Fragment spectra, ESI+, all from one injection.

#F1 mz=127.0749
41.0392 <124> "C3H5+ (C4H6O2 lost)"; 43.0183 <64> "C2H3O+ (C5H8O lost)"; 43.0546 <216> "C3H7+ (C4H4O2 lost)"; 57.0699 <59> "C4H9+ (C3H2O2 lost)"; 79.0533 <122> "C6H7+ (CH4O2 lost)"; 81.0699 <999> "C6H9+ (CH2O2 lost)"
85.0525 <57>; 109.0640 <56> "C7H9O+ (H2O lost)"; 127.0753 <60> "precursor"
Interpretation: Composition C7H11O2+; not identified further. Estimated probability 1.00. tR 33.0 min.

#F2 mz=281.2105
43.0546 <426> "C3H7+"; 57.0697 <999> "C4H9+"; 71.0850 <766> "C5H11+"; 81.0694 <627> "C6H9+"; 85.1006 <359> "C6H13+ (C11H16O3 lost)"; 109.0640 <222> "C7H9O+ (C10H20O2 lost)"
127.0753 <45> "C7H11O2+ (C10H18O lost)"; 155.0668 <90>
Interpretation: Composition C17H29O3+; not identified further. Estimated probability 0.99. tR 33.0 min.

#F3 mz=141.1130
42.0345 <999> "C2H4N+ (C4H9N3 lost)"; 44.0499 <168> "C2H6N+ (C4H7N3 lost)"; 58.0652 <108> "C3H8N+ (C3H5N3 lost)"; 83.0611 <86> "C4H7N2+ (C2H6N2 lost)"; 85.0759 <407> "C4H9N2+ (C2H4N2 lost)"; 112.0861 <271> "C5H10N3+ (CH3N lost)"
141.1148 <59> "precursor"
Interpretation: [M+H]+ of Methenamine (C6H12N4); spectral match. C1N2CN3CN(C2)CN1C3. Class: Organoheterocyclic compounds > Triazinanes. tR 32.7 min.

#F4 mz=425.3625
43.0543 <66>; 57.0698 <596> "C4H9+ (piece *CC(C)C)"; 71.0853 <999> "C5H11+ (piece *CCC(C)C)"; 81.0693 <150> "C6H9+"; 85.1006 <525> "C6H13+ (piece *CCCC(C)C)"; 109.0642 <158> "C7H9O+"
127.0744 <184> "C7H11O2+"; 127.1474 <47> "C9H19+ (piece *CCCCCCC(C)C)"; 155.0694 <856> "C8H11O3+"
Interpretation: [M+H]+ of DINCH (C26H48O4); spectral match. CC(C)CCCCCCOC(=O)C1CCCCC1C(=O)OCCCCCCC(C)C. tR 33.0 min.

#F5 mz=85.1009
41.0392 <999> "C3H5+ (C3H8 lost)"; 41.0620 <62>; 43.0526 <242>; 68.0366 <332>
Interpretation: Composition C6H13+; not identified further. Another ion of the same compound would help confirm this. Estimated probability 0.96. tR 32.9 min.

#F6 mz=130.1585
41.0385 <815> "C3H5+ (C5H15N lost)"; 57.0701 <999> "C4H9+ (C4H11N lost)"; 74.0930 <427>; 83.9236 <445>; 130.1562 <191>
Interpretation: Composition C8H20N+; not identified further. Class: Organonitrogen compounds. Estimated probability 1.00. tR 33.1 min.

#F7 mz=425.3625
43.0542 <68>; 57.0698 <524> "C4H9+ (piece *CC(C)C)"; 71.0852 <999> "C5H11+ (piece *CCC(C)C)"; 81.0697 <132> "C6H9+"; 85.1006 <498> "C6H13+ (piece *CCCC(C)C)"; 109.0642 <162> "C7H9O+"
127.0742 <146>; 155.0693 <843> "C8H11O3+"
Interpretation: Neutral formula C26H48O4 ([M+H]+); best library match DINCH, SMILES CC(C)CCCCCCOC(=O)C1CCCCC1C(=O)OCCCCCCC(C)C. tR 33.0 min.

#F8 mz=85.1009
41.0396 <999> "C3H5+ (C3H8 lost)"; 42.0330 <763>; 42.0566 <49>; 43.0524 <167>; 58.0668 <76>
Interpretation: Composition C6H13+; not identified further. Another ion of the same compound would help confirm this. Estimated probability 0.97. tR 32.9 min.

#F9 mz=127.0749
41.0396 <205> "C3H5+ (C4H6O2 lost)"; 43.0543 <199> "C3H7+ (C4H4O2 lost)"; 67.0514 <68>; 79.0511 <82>; 81.0698 <999> "C6H9+ (CH2O2 lost)"; 109.0747 <44>
110.0600 <48>; 127.0722 <60>
Interpretation: Likely formula C7H10O2 ([M+H]+, ion C7H11O2+). Estimated probability 0.90. tR 33.0 min.

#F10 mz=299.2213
43.0550 <112> "C3H7+"; 57.0699 <55> "C4H9+"; 71.0854 <241> "C5H11+"; 81.0697 <999> "C6H9+"; 109.0656 <339> "C7H9O+ (C10H22O3 lost)"; 127.0777 <99>
154.0792 <63>; 155.0697 <508> "C8H11O3+ (C9H20O lost)"
Interpretation: Likely formula C17H30O4 ([M+H]+, ion C17H31O4+). Estimated probability 0.98. tR 32.9 min.
Candidates for C17H30O4 [M+H]+, with the chance of each: 2-(7-methyloctoxycarbonyl)cyclohexane-1-carboxylic acid, CC(C)CCCCCCOC(=O)C1CCCCC1C(=O)O (in silico) (0.07) | Mono-isononyl-cyclohexane-1,2-dicarboxylate, CCCCC(C)CCCOC(=O)C1CCCCC1C(=O)O (0.05) | not listed (0.88)

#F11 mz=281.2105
43.0548 <590> "C3H7+"; 57.0703 <610> "C4H9+"; 71.0856 <999> "C5H11+"; 81.0697 <607> "C6H9+"; 85.1017 <314> "C6H13+ (C11H16O3 lost)"; 109.0641 <152> "C7H9O+ (C10H20O2 lost)"
127.0751 <122> "C7H11O2+ (C10H18O lost)"; 155.0721 <107>
Interpretation: Composition C17H29O3+; not identified further. Estimated probability 0.99. tR 33.0 min.

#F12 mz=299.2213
57.0697 <205> "C4H9+"; 71.0854 <520> "C5H11+"; 81.0689 <234> "C6H9+"; 84.0883 <145>; 85.0998 <344>; 109.0639 <999> "C7H9O+ (C10H22O3 lost)"
155.0710 <678> "C8H11O3+ (C9H20O lost)"; 240.9108 <60>; 241.0410 <178>; 259.0374 <144>
Interpretation: Likely formula C17H30O4 ([M+H]+, ion C17H31O4+). Estimated probability 0.95. tR 32.9 min.
Candidates for C17H30O4 [M+H]+, with the chance of each: 2-(7-methyloctoxycarbonyl)cyclohexane-1-carboxylic acid, CC(C)CCCCCCOC(=O)C1CCCCC1C(=O)O (in silico) (0.07) | Mono-isononyl-cyclohexane-1,2-dicarboxylate, CCCCC(C)CCCOC(=O)C1CCCCC1C(=O)O (0.05) | not listed (0.88)

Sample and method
Organism: Homo sapiens
Instrument: 6545 Q-TOF LC/MS
Sample metadata: blank injection
Study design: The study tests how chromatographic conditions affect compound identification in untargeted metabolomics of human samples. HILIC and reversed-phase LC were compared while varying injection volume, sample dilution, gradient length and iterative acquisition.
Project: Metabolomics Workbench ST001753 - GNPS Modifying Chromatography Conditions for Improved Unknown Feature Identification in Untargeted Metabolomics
